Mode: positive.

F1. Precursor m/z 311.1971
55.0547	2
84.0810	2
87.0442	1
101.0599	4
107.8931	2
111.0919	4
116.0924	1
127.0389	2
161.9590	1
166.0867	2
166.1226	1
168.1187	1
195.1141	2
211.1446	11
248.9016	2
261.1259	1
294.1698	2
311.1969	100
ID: C16H27N2O4+; most likely C16H26N2O4 as [M+H]+. No structure assigned. Eluted at 145 s.
Peak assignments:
55.0547 C4H7+
84.0810 C5H10N+
87.0442 C4H7O2+
101.0599 C5H9O2+
111.0919 C6H11N2+
127.0389 C6H7O3+
166.0867 C9H12NO2+
166.1226 C10H16NO+
195.1141 C10H15N2O2+
211.1446 C11H19N2O2+
294.1698 C16H24NO4+ (loss of NH3)
311.1969 C16H27N2O4+ (precursor)

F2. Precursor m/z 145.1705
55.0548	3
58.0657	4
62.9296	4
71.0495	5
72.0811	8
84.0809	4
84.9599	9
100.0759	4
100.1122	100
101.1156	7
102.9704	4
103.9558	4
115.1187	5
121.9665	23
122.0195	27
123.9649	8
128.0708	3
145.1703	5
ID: C8H21N2+; most likely C8H20N2 as [M+H]+. No structure assigned. Eluted at 152 s.
Peak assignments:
58.0657 C3H8N+ (loss of C5H13N)
72.0811 C4H10N+ (loss of C4H11N)
100.1122 C6H14N+ (loss of C2H7N)
145.1703 C8H21N2+ (precursor)
Structure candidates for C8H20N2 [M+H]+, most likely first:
N,N'-diethylbutane-1,4-diamine, CCNCCCCNCC (0.32)
none of these (0.68)

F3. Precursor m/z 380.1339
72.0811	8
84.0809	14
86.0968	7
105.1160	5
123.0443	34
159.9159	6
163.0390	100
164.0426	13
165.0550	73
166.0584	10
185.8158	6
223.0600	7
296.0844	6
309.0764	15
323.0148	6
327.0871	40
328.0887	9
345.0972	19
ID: C18H22NO8+; most likely C18H18O8 as [M+NH4]+. No structure assigned. Eluted at 144 s.
Peak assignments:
123.0443 C7H7O2+
163.0390 C9H7O3+
165.0550 C9H9O3+
223.0600 C11H11O5+
309.0764 C18H13O5+ (loss of H9NO3)
327.0871 C18H15O6+ (loss of 2 H2O + NH3)
345.0972 C18H17O7+ (loss of H2O + NH3)

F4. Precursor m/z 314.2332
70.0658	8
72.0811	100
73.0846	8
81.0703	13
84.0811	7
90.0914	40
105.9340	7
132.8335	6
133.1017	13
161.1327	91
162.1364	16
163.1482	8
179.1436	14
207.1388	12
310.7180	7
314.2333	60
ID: Composition C17H32NO4+; not identified further. Eluted at 139 s.
Peak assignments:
70.0658 C4H8N+
72.0811 C4H10N+
81.0703 C6H9+
84.0811 C5H10N+
90.0914 C4H12NO+
133.1017 C10H13+
161.1327 C12H17+
163.1482 C12H19+
179.1436 C12H19O+
314.2333 C17H32NO4+ (precursor)

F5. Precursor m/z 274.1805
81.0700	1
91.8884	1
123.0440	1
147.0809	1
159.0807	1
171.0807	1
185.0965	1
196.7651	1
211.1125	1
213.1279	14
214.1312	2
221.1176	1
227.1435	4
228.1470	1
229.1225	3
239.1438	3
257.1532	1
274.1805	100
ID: Composition C17H24NO2+; not identified further. Eluted at 172 s.
Peak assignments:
81.0700 C6H9+
123.0440 C7H7O2+
147.0809 C10H11O+
159.0807 C11H11O+
171.0807 C12H11O+
185.0965 C13H13O+ (loss of C4H11NO)
211.1125 C15H15O+ (loss of C2H9NO)
213.1279 C15H17O+ (loss of C2H7NO)
227.1435 C16H19O+ (loss of CH5NO)
229.1225 C15H17O2+ (loss of C2H7N)
239.1438 C17H19O+ (loss of H2O + NH3)
257.1532 C17H21O2+ (loss of NH3)
274.1805 C17H24NO2+ (precursor)

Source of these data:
Sample origin: Homo sapiens
Acquired on: Q Exactive
Preparation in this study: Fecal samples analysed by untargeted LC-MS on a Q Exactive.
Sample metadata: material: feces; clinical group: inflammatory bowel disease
Dataset: IBD Stool Samples Metabolomics
